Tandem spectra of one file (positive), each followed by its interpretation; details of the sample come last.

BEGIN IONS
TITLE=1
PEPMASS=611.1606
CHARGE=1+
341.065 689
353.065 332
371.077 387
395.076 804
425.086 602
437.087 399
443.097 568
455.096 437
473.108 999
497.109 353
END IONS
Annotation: Composition C27H31O16+; not identified further. Estimated probability 1.00. Eluted at 217 s.
Peak assignments: m/z 341.065 C18H13O7+; m/z 353.065 C19H13O7+; m/z 371.077 C19H15O8+; m/z 443.097 C22H19O10+ (loss of C5H12O6); m/z 473.108 C23H21O11+ (loss of C4H10O5); m/z 497.109 C25H21O11+ (loss of C2H10O5)

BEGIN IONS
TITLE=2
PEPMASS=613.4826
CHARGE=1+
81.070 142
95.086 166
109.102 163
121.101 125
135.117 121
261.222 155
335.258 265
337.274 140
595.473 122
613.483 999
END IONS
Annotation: Ion C39H65O5+, likely [M+H]+ of C39H64O5; structure open. Likely class: Glycerolipids. Estimated probability 0.98. Eluted at 488 s.
Peak assignments: m/z 81.070 C6H9+; m/z 95.086 C7H11+; m/z 109.102 C8H13+; m/z 121.101 C9H13+; m/z 135.117 C10H15+; m/z 261.222 C18H29O+; m/z 335.258 C21H35O3+; m/z 337.274 C21H37O3+; m/z 595.473 C39H63O4+ (loss of H2O); m/z 613.483 precursor

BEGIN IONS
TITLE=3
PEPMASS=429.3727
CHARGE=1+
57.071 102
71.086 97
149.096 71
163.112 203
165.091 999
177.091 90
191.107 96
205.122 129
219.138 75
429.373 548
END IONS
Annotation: Composition C29H49O2+; not identified further. Likely class: Prenol lipids. Estimated probability 0.99. Eluted at 451 s.
Peak assignments: m/z 57.071 C4H9+; m/z 71.086 C5H11+; m/z 149.096 C10H13O+; m/z 163.112 C11H15O+; m/z 165.091 C10H13O2+; m/z 177.091 C11H13O2+; m/z 191.107 C12H15O2+; m/z 205.122 C13H17O2+; m/z 219.138 C14H19O2+; m/z 429.373 precursor

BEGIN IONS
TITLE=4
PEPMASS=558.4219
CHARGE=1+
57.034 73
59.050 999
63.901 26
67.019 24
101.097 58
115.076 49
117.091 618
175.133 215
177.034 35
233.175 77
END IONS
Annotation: C27H56O10, seen as [M+NH4]+; assigned to PPG (9), CC(O)COC(C)COC(C)COC(C)COC(C)COC(C)COC(C)COC(C)COC(C)CO. Likely class: Organooxygen compounds. Estimated probability 0.97. Eluted at 427 s.
Peak assignments: m/z 57.034 C3H5O+; m/z 59.050 C3H7O+; m/z 101.097 C6H13O+; m/z 115.076 C6H11O2+; m/z 117.091 C6H13O2+; m/z 175.133 C9H19O3+; m/z 233.175 C12H25O4+
Ranked candidates for C27H56O10 [M+NH4]+: PPG (9), CC(O)COC(C)COC(C)COC(C)COC(C)COC(C)COC(C)COC(C)COC(C)CO, p=97%; other, p=3%

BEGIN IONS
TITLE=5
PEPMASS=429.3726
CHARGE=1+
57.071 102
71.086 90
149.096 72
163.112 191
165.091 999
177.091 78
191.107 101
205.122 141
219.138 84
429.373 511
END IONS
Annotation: Composition C29H49O2+; not identified further. Likely class: Prenol lipids. Estimated probability 0.99. Eluted at 473 s.
Peak assignments: m/z 57.071 C4H9+; m/z 71.086 C5H11+; m/z 149.096 C10H13O+; m/z 163.112 C11H15O+; m/z 165.091 C10H13O2+; m/z 177.091 C11H13O2+; m/z 191.107 C12H15O2+; m/z 205.122 C13H17O2+; m/z 219.138 C14H19O2+; m/z 429.373 precursor

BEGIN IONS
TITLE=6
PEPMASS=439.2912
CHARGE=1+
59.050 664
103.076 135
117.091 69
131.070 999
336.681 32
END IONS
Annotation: Ion C21H43O9+, likely [M+H]+ of C21H42O9; structure open. Likely class: Organooxygen compounds. Estimated probability 0.98. Eluted at 379 s.
Peak assignments: m/z 59.050 C3H7O+; m/z 103.076 C5H11O2+; m/z 117.091 C6H13O2+; m/z 131.070 C6H11O3+
Ranked candidates for C21H42O9 [M+H]+: CC(O)COC(C)COC(C)COC(C)COC(C)COC(C)COC(C)C(=O)O (in silico), p=17%; CC(O)COC(C)COC(C)COC(C)COC(C)COC(C)COCCC(=O)O, p=8%; other, p=75%

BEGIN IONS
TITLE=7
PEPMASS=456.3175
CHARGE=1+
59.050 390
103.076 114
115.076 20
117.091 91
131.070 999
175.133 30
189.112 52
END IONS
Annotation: Ion C21H46NO9+, likely [M+NH4]+ of C21H42O9; structure open. Likely class: Organooxygen compounds. Estimated probability 0.99. Eluted at 378 s.
Peak assignments: m/z 59.050 C3H7O+; m/z 103.076 C5H11O2+; m/z 117.091 C6H13O2+; m/z 131.070 C6H11O3+; m/z 189.112 C9H17O4+
Ranked candidates for C21H42O9 [M+NH4]+: CC(O)COC(C)COC(C)COC(C)COC(C)COC(C)COC(C)C(=O)O (in silico), p=15%; CC(O)COC(C)COC(C)COC(C)COC(C)COC(C)COCCC(=O)O, p=5%; other, p=80%

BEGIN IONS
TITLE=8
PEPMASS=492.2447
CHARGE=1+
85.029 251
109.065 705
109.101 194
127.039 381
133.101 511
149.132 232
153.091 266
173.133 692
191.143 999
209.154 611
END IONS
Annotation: Ion C22H38NO11+, likely [M+NH4]+ of C22H34O11; structure open. Estimated probability 0.99. Eluted at 264 s.
Peak assignments: m/z 85.029 C4H5O2+; m/z 109.065 C7H9O+; m/z 109.101 C8H13+; m/z 127.039 C6H7O3+; m/z 133.101 C10H13+; m/z 149.132 C11H17+; m/z 153.091 C9H13O2+; m/z 173.133 C13H17+; m/z 191.143 C13H19O+; m/z 209.154 C13H21O2+

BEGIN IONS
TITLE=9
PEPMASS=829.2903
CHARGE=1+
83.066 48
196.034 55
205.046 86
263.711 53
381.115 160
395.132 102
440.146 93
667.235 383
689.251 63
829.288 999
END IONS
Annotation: Ion C39H50NaO18+, likely [M+Na]+ of C39H50O18; structure open. Likely class: Lignan glycosides. Estimated probability 0.95. Eluted at 300 s.
Peak assignments: m/z 205.046 C9H10NaO4+; m/z 381.115 C16H22NaO9+; m/z 667.235 C33H40NaO13+ (loss of C6H10O5); m/z 829.288 precursor
Ranked candidates for C39H50O18 [M+Na]+: COc1cc(C2OCC3C(c4cc(OC)c(OC(CO)C(O)c5cc(OC)c(OC6OC(CO)C(O)C(O)C6O)c(OC)c5)c(OC)c4)OCC23)cc(OC)c1O, p=29%; COc1cc(C(O)C(CO)Oc2c(OC)cc(C3OCC4C(c5cc(OC)c(OC6OC(CO)C(O)C(O)C6O)c(OC)c5)OCC34)cc2OC)cc(OC)c1O, p=7%; COc1cc(C2OCC3C(c4cc(OC)c(OC(CO)C(O)c5ccc(OC)c(OC6OC(CO)C(O)C(O)C6O)c5OC)c(OC)c4)OCC23)cc(OC)c1O (in silico), p=3%; other, p=61%

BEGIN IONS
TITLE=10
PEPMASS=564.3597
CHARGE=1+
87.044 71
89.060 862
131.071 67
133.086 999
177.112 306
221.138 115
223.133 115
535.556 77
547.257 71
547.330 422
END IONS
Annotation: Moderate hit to dodecaethylene glycol, OCCOCCOCCOCCOCCOCCOCCOCCOCCOCCOCCOCCO; C24H50O13 as [M+NH4]+. The formula is firmer than the structure. Class: Organic oxygen compounds / Organooxygen compounds. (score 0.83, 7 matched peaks). Eluted at 254 s.
Peak assignments: m/z 87.044 C4H7O2+; m/z 89.060 C4H9O2+; m/z 133.086 C6H13O3+; m/z 177.112 C8H17O4+; m/z 221.138 C10H21O5+; m/z 547.330 C24H51O13+ (loss of NH3)

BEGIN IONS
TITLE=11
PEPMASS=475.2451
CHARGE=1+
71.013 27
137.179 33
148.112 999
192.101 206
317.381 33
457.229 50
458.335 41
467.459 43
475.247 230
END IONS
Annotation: Not annotated. Eluted at 280 s.

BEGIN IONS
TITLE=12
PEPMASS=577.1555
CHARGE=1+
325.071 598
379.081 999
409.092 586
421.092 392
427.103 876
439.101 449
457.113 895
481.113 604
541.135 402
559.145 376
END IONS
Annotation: Composition C27H29O14+; not identified further. Estimated probability 1.00. Eluted at 229 s.
Peak assignments: m/z 325.071 C18H13O6+; m/z 379.081 C21H15O7+ (loss of C6H14O7); m/z 409.092 C22H17O8+ (loss of C5H12O6); m/z 427.103 C22H19O9+ (loss of C5H10O5); m/z 439.101 C23H19O9+ (loss of C4H10O5); m/z 457.113 C23H21O10+ (loss of C4H8O4); m/z 481.113 C25H21O10+ (loss of C2H8O4); m/z 541.135 C27H25O12+ (loss of 2 H2O); m/z 559.145 C27H27O13+ (loss of H2O)
Ranked candidates for C27H30O15 [M+H-H2O]+: Vicenin 2, O=c1cc(-c2ccc(O)cc2)oc2c(C3OC(CO)C(O)C(O)C3O)c(O)c(C3OC(CO)C(O)C(O)C3O)c(O)c12, p=20%; O=c1c(-c2ccc(O)cc2)coc2c(C3OC(CO)C(O)C(O)C3O)c(O)c(C3OC(CO)C(O)C(O)C3O)c(O)c12, p=6%; other, p=74%

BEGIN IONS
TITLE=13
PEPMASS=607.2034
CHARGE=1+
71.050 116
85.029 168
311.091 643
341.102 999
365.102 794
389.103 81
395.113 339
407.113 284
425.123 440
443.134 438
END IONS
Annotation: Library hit: embinin; C29H34O14; [M+H]+; COc1ccc(-c2cc(=O)c3c(O)c(C4OC(CO)C(O)C(O)C4OC4OC(C)C(O)C(O)C4O)c(OC)cc3o2)cc1. Isomers are not excluded. Belongs to Phenylpropanoids and polyketides / Flavonoids. Eluted at 306 s.
Peak assignments: m/z 71.050 C4H7O+; m/z 85.029 C4H5O2+; m/z 311.091 C18H15O5+; m/z 341.102 C19H17O6+; m/z 365.102 C21H17O6+; m/z 395.113 C22H19O7+; m/z 425.123 C23H21O8+ (loss of C6H14O6); m/z 443.134 C23H23O9+ (loss of C6H12O5)

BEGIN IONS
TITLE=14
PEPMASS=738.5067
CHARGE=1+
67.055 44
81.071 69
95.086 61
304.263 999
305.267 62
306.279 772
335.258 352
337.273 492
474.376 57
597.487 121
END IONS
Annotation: Ion C41H73NO8P+, likely [M+H]+ of C41H72NO8P; structure open. Likely class: Glycerophospholipids. Estimated probability 0.98. Eluted at 447 s.
Peak assignments: m/z 67.055 C5H7+; m/z 81.071 C6H9+; m/z 95.086 C7H11+; m/z 304.263 C20H34NO+; m/z 306.279 C20H36NO+; m/z 335.258 C21H35O3+; m/z 337.273 C21H37O3+; m/z 597.487 C39H65O4+ (loss of C2H8NO4P)
Ranked candidates for C41H72NO8P [M+H]+: CCC=CCC=CCC=CCCCCCCCC(=O)OCC(O)COP(=O)(O)OCCNC(=O)CCCCCCCC=CCC=CCCCCC, p=30%; other, p=70%

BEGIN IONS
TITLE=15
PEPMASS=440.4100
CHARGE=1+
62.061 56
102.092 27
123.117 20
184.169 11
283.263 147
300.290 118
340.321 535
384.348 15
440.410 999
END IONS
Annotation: Ion C27H54NO3+, likely [M+H]+ of C27H53NO3; structure open. Likely class: Fatty Acyls. Estimated probability 0.97. Eluted at 452 s.
Peak assignments: m/z 62.061 C2H8NO+; m/z 102.092 C5H12NO+; m/z 283.263 C18H35O2+ (loss of C9H19NO); m/z 300.290 C18H38NO2+ (loss of C9H16O); m/z 340.321 C21H42NO2+ (loss of C6H12O); m/z 440.410 precursor
Ranked candidates for C27H53NO3 [M+H]+: CCCCCCCCCCCCCCCC(=O)OCCN1C(C)(C)CC(O)CC1(C)C (in silico), p=20%; other, p=80%

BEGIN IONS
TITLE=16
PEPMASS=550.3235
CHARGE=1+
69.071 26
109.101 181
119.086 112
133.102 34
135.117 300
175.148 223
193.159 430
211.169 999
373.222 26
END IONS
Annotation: Ion C26H48NO11+, likely [M+NH4]+ of C26H44O11; structure open. Likely class: Fatty Acyls. Estimated probability 0.96. Eluted at 283 s.
Peak assignments: m/z 109.101 C8H13+; m/z 119.086 C9H11+; m/z 135.117 C10H15+; m/z 175.148 C13H19+; m/z 193.159 C13H21O+; m/z 211.169 C13H23O2+

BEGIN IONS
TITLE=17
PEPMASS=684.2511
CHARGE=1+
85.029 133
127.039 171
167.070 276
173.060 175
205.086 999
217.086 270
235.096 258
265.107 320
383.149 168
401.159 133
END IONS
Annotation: Ion C31H42NO16+, likely [M+NH4]+ of C31H38O16; structure open. Likely class: Lignan glycosides. Estimated probability 0.99. Eluted at 294 s.
Peak assignments: m/z 85.029 C4H5O2+; m/z 127.039 C6H7O3+; m/z 167.070 C9H11O3+; m/z 173.060 C11H9O2+; m/z 205.086 C12H13O3+; m/z 217.086 C13H13O3+; m/z 235.096 C13H15O4+; m/z 265.107 C14H17O5+; m/z 383.149 C22H23O6+; m/z 401.159 C22H25O7+
Ranked candidates for C31H38O16 [M+NH4]+: COc1cc(C2OCC3C(c4cc(OC)c(OC5OC(COC(=O)CC(=O)O)C(O)C(O)C5O)c(OC)c4)OCC23)cc(OC)c1O (in silico), p=22%; other, p=78%

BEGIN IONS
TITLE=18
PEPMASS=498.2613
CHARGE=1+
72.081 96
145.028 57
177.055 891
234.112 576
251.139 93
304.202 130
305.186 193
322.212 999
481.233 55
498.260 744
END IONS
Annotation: [M+H]+ of C27H35N3O6. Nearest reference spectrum Di-feruloyl-spermidine, COc1cc(C=CC(=O)NCCCCNCCCNC(=O)C=Cc2ccc(O)c(OC)c2)ccc1O; the fit is partial, so an isomer is as likely. (Phenols). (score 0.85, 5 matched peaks). Eluted at 262 s.
Peak assignments: m/z 145.028 C9H5O2+; m/z 177.055 C10H9O3+; m/z 234.112 C13H16NO3+; m/z 305.186 C17H25N2O3+ (loss of C10H11NO3); m/z 322.212 C17H28N3O3+ (loss of C10H8O3); m/z 498.260 precursor

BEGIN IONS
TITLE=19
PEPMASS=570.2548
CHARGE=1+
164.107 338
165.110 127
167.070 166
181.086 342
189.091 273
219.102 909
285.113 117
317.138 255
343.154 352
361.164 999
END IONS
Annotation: Composition C27H40NO12+; not identified further. Estimated probability 1.00. Eluted at 267 s.
Peak assignments: m/z 164.107 C10H14NO+; m/z 167.070 C9H11O3+; m/z 181.086 C10H13O3+; m/z 189.091 C12H13O2+; m/z 219.102 C13H15O3+; m/z 285.113 C17H17O4+; m/z 317.138 C18H21O5+; m/z 343.154 C20H23O5+; m/z 361.164 C20H25O6+

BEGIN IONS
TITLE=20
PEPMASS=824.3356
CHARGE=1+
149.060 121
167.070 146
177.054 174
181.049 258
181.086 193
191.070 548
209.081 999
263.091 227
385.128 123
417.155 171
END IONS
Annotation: Ion C39H54NO18+, likely [M+NH4]+ of C39H50O18; structure open. Likely class: Lignan glycosides. Estimated probability 0.98. Eluted at 299 s.
Peak assignments: m/z 149.060 C9H9O2+; m/z 167.070 C9H11O3+; m/z 177.054 C10H9O3+; m/z 181.049 C9H9O4+; m/z 181.086 C10H13O3+; m/z 191.070 C11H11O3+; m/z 209.081 C11H13O4+; m/z 263.091 C14H15O5+; m/z 385.128 C21H21O7+; m/z 417.155 C22H25O8+
Ranked candidates for C39H50O18 [M+NH4]+: COc1cc(C2OCC3C(c4cc(OC)c(OC(CO)C(O)c5cc(OC)c(OC6OC(CO)C(O)C(O)C6O)c(OC)c5)c(OC)c4)OCC23)cc(OC)c1O, p=9%; COc1cc(C(O)C(CO)Oc2c(OC)cc(C3OCC4C(c5cc(OC)c(OC6OC(CO)C(O)C(O)C6O)c(OC)c5)OCC34)cc2OC)cc(OC)c1O, p=7%; other, p=84%

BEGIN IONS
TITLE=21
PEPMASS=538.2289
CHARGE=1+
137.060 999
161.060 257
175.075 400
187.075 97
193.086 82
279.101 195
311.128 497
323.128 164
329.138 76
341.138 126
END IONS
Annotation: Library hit: Dehydrodiconiferyl alcohol 4-O-beta-D-glucopyranoside; C26H32O11; [M+NH4]+; COc1cc(C2Oc3c(OC)cc(C=CCO)cc3C2CO)ccc1OC1OC(CO)C(O)C(O)C1O. A positional isomer or stereoisomer could give the same spectrum. Compound class: Phenylpropanoids and polyketides / 2-arylbenzofuran flavonoids. Eluted at 265 s.
Peak assignments: m/z 137.060 C8H9O2+; m/z 161.060 C10H9O2+; m/z 175.075 C11H11O2+; m/z 187.075 C12H11O2+; m/z 193.086 C11H13O3+; m/z 279.101 C18H15O3+; m/z 311.128 C19H19O4+; m/z 329.138 C19H21O5+; m/z 341.138 C20H21O5+ (loss of C6H15NO6)

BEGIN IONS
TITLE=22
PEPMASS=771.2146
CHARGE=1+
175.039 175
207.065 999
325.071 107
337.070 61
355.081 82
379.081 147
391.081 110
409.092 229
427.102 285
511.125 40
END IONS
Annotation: Composition C37H39O18+; not identified further. Likely class: Flavonoids. Estimated probability 1.00. Eluted at 304 s.
Peak assignments: m/z 175.039 C10H7O3+; m/z 207.065 C11H11O4+; m/z 325.071 C18H13O6+; m/z 337.070 C19H13O6+; m/z 355.081 C19H15O7+; m/z 379.081 C21H15O7+; m/z 391.081 C22H15O7+; m/z 409.092 C22H17O8+; m/z 427.102 C22H19O9+

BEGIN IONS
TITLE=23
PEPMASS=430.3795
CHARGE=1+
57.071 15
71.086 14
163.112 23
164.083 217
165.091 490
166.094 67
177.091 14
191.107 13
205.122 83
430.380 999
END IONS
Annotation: No confident match or formula. Eluted at 463 s.

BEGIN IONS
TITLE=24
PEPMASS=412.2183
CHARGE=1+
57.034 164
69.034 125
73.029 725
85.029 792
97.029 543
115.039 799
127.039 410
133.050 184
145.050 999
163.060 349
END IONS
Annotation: Putatively 3-Hexenylvicianoside (C17H30O10, [M+NH4]+): CCC=CCCOC1OC(COC2OCC(O)C(O)C2O)C(O)C(O)C1O Isomers are not excluded. Class: Lipids and lipid-like molecules > Fatty Acyls. Eluted at 256 s.
Peak assignments: m/z 57.034 C3H5O+; m/z 69.034 C4H5O+; m/z 73.029 C3H5O2+; m/z 85.029 C4H5O2+; m/z 97.029 C5H5O2+; m/z 115.039 C5H7O3+; m/z 127.039 C6H7O3+; m/z 133.050 C5H9O4+; m/z 145.050 C6H9O4+; m/z 163.060 C6H11O5+

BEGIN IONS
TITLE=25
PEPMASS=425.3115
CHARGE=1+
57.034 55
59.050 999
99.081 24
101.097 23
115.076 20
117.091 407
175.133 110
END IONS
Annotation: PPG (7), C21H44O8, [M+H]+, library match (level 2). SMILES CC(O)COC(C)COC(C)COC(C)COC(C)COC(C)COC(C)CO. Compound class: Organooxygen compounds. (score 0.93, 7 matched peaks). Eluted at 375 s.
Peak assignments: m/z 57.034 C3H5O+; m/z 59.050 C3H7O+; m/z 99.081 C6H11O+; m/z 115.076 C6H11O2+; m/z 117.091 C6H13O2+; m/z 175.133 C9H19O3+

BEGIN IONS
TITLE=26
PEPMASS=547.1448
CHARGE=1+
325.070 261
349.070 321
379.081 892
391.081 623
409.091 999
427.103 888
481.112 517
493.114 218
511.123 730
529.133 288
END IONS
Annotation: Composition C26H27O13+; not identified further. Likely class: Flavonoids. Estimated probability 1.00. Eluted at 238 s.
Peak assignments: m/z 325.070 C18H13O6+; m/z 349.070 C20H13O6+ (loss of C6H14O7); m/z 379.081 C21H15O7+ (loss of C5H12O6); m/z 409.091 C22H17O8+ (loss of C4H10O5); m/z 427.103 C22H19O9+ (loss of C4H8O4); m/z 481.112 C25H21O10+ (loss of CH6O3); m/z 493.114 C26H21O10+ (loss of 3 H2O); m/z 511.123 C26H23O11+ (loss of 2 H2O); m/z 529.133 C26H25O12+ (loss of H2O)

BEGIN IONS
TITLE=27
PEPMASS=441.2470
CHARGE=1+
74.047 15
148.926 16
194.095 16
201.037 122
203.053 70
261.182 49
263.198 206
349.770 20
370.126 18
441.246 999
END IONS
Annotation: Ion C21H38NaO8+, likely [M+Na]+ of C21H38O8; structure open. Estimated probability 0.97. Eluted at 293 s.
Peak assignments: m/z 201.037 C6H10NaO6+; m/z 203.053 C6H12NaO6+; m/z 261.182 C15H26NaO2+ (loss of C6H12O6); m/z 263.198 C15H28NaO2+ (loss of C6H10O6); m/z 441.246 precursor

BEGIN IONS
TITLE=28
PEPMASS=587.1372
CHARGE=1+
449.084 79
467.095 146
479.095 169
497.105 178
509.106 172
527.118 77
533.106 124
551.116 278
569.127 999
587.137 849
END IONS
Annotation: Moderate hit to Schaftoside, O=c1cc(-c2ccc(O)cc2)oc2c(C3OCC(O)C(O)C3O)c(O)c(C3OC(CO)C(O)C(O)C3O)c(O)c12; C26H28O14 as [M+Na]+. The formula is firmer than the structure. Alternative with the same formula: Isoschaftoside (O=c1cc(-c2ccc(O)cc2)oc2c(C3OC(CO)C(O)C(O)C3O)c(O)c(C3OCC(O)C(O)C3O)c(O)c12). Class: Phenylpropanoids and polyketides > Flavonoids. Eluted at 241 s.
Peak assignments: m/z 449.084 C22H18NaO9+ (loss of C4H10O5); m/z 467.095 C22H20NaO10+ (loss of C4H8O4); m/z 569.127 C26H26NaO13+ (loss of H2O); m/z 587.137 precursor

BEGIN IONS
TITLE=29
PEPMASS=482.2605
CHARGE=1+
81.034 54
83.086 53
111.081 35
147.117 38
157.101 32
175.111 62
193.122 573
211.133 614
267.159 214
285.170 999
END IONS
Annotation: Ion C21H40NO11+, likely [M+NH4]+ of C21H36O11; structure open. Estimated probability 0.97. Eluted at 275 s.
Peak assignments: m/z 81.034 C5H5O+; m/z 83.086 C6H11+; m/z 175.111 C12H15O+; m/z 193.122 C12H17O2+; m/z 211.133 C12H19O3+; m/z 285.170 C15H25O5+ (loss of C6H15NO6)

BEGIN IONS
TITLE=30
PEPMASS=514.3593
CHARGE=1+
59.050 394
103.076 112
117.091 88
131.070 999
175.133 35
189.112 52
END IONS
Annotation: Ion C24H52NO10+, likely [M+NH4]+ of C24H48O10; structure open. Estimated probability 0.98. Eluted at 404 s.
Peak assignments: m/z 59.050 C3H7O+; m/z 103.076 C5H11O2+; m/z 117.091 C6H13O2+; m/z 131.070 C6H11O3+; m/z 189.112 C9H17O4+
Ranked candidates for C24H48O10 [M+NH4]+: CC(O)COC(C)COC(C)COC(C)COC(C)COC(C)COC(C)COC(C)C(=O)O (in silico), p=16%; CC(O)COC(C)COC(C)COC(C)C(=O)OC(C)COC(C)COC(C)COC(C)CO, p=8%; CC(O)COC(C)COC(C)COC(C)COC(C)COC(C)COC(C)COCCC(=O)O, p=4%; other, p=72%

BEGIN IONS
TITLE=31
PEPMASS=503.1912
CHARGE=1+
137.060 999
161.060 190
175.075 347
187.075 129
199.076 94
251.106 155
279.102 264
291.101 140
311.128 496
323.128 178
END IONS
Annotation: Composition C26H31O10+; not identified further. Estimated probability 1.00. Eluted at 265 s.
Peak assignments: m/z 137.060 C8H9O2+; m/z 161.060 C10H9O2+; m/z 175.075 C11H11O2+; m/z 187.075 C12H11O2+; m/z 199.076 C13H11O2+; m/z 251.106 C17H15O2+; m/z 279.102 C18H15O3+; m/z 291.101 C19H15O3+; m/z 311.128 C19H19O4+ (loss of C7H12O6); m/z 323.128 C20H19O4+ (loss of C6H12O6)

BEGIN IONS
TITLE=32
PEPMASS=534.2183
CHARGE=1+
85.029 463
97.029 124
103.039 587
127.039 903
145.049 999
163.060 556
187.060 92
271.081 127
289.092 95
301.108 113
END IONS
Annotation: Ion C23H36NO13+, likely [M+NH4]+ of C23H32O13; structure open. Estimated probability 0.98. Eluted at 248 s.
Peak assignments: m/z 85.029 C4H5O2+; m/z 97.029 C5H5O2+; m/z 103.039 C4H7O3+; m/z 127.039 C6H7O3+; m/z 145.049 C6H9O4+; m/z 163.060 C6H11O5+; m/z 187.060 C8H11O5+; m/z 271.081 C12H15O7+; m/z 289.092 C12H17O8+
Ranked candidates for C23H32O13 [M+NH4]+: COc1cc(C=CCO)cc(OC)c1OC1OC(COC(=O)CC(C)(O)CC(=O)O)C(O)C(O)C1O, p=21%; other, p=79%

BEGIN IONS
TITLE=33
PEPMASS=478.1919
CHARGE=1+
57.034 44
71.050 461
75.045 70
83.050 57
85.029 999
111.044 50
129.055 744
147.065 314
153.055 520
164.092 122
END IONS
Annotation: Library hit: COC(=O)c1ccccc1OC1OC(CO)C(O)C(O)C1OC1OC(C)C(O)C(O)C1O; C20H28O12; [M+NH4]+. No standard was run, so an isomer is possible. Belongs to Organic oxygen compounds > Organooxygen compounds. Eluted at 240 s.
Peak assignments: m/z 57.034 C3H5O+; m/z 71.050 C4H7O+; m/z 75.045 C3H7O2+; m/z 83.050 C5H7O+; m/z 85.029 C4H5O2+; m/z 111.044 C6H7O2+; m/z 129.055 C6H9O3+; m/z 147.065 C6H11O4+; m/z 153.055 C8H9O3+; m/z 164.092 C6H14NO4+

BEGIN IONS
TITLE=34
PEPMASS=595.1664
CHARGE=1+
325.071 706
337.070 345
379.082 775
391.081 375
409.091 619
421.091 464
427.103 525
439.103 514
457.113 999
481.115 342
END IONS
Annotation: Putatively Vicenin 2 (C27H30O15, [M+H]+): O=c1cc(-c2ccc(O)cc2)oc2c(C3OC(CO)C(O)C(O)C3O)c(O)c(C3OC(CO)C(O)C(O)C3O)c(O)c12. Class: Flavonoids. Eluted at 126 s.
Peak assignments: m/z 325.071 C18H13O6+; m/z 337.070 C19H13O6+; m/z 427.103 C22H19O9+ (loss of C5H12O6); m/z 457.113 C23H21O10+ (loss of C4H10O5); m/z 481.115 C25H21O10+ (loss of C2H10O5)

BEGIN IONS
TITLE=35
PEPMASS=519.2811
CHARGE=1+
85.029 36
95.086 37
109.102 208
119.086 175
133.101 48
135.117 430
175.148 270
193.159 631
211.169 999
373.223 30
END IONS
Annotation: Ion C25H43O11+, likely [M+H]+ of C25H42O11; structure open. Likely class: Fatty Acyls. Estimated probability 0.94. Eluted at 279 s.
Peak assignments: m/z 109.102 C8H13+; m/z 119.086 C9H11+; m/z 133.101 C10H13+; m/z 135.117 C10H15+; m/z 175.148 C13H19+; m/z 193.159 C13H21O+; m/z 211.169 C13H23O2+

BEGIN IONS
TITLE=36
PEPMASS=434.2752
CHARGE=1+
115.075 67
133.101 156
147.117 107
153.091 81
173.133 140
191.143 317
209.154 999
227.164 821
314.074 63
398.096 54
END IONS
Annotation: Ion C21H40NO8+, likely [M+NH4]+ of C21H36O8; structure open. Estimated probability 0.96. Eluted at 266 s.
Peak assignments: m/z 115.075 C6H11O2+; m/z 133.101 C10H13+; m/z 147.117 C11H15+; m/z 153.091 C9H13O2+; m/z 173.133 C13H17+; m/z 191.143 C13H19O+; m/z 209.154 C13H21O2+; m/z 227.164 C13H23O3+

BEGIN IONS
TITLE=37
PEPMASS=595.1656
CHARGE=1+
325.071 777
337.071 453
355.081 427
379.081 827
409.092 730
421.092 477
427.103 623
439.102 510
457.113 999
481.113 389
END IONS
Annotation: Putatively Vicenin 2 (C27H30O15, [M+H]+): c1(O)c(C2OC(CO)C(O)C(O)C2O)c(O)c(C2OC(CO)C(O)C(O)C2O)c2oc(-c3ccc(O)cc3)cc(=O)c12. Class: Phenylpropanoids and polyketides > Flavonoids. Eluted at 227 s.
Peak assignments: m/z 325.071 C18H13O6+; m/z 337.071 C19H13O6+; m/z 355.081 C19H15O7+; m/z 427.103 C22H19O9+ (loss of C5H12O6); m/z 457.113 C23H21O10+ (loss of C4H10O5); m/z 481.113 C25H21O10+ (loss of C2H10O5)

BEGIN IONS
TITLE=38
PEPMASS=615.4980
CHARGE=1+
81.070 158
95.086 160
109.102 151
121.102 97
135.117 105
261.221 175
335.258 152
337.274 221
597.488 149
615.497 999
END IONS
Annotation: Composition C39H67O5+; not identified further. Likely class: Glycerolipids. Estimated probability 0.99. Eluted at 482 s.
Peak assignments: m/z 81.070 C6H9+; m/z 95.086 C7H11+; m/z 109.102 C8H13+; m/z 121.102 C9H13+; m/z 135.117 C10H15+; m/z 261.221 C18H29O+; m/z 335.258 C21H35O3+; m/z 337.274 C21H37O3+; m/z 597.488 C39H65O4+ (loss of H2O); m/z 615.497 precursor

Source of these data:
Species: Aglaonema commutatum
Instrument: Orbitrap Fusion
Sample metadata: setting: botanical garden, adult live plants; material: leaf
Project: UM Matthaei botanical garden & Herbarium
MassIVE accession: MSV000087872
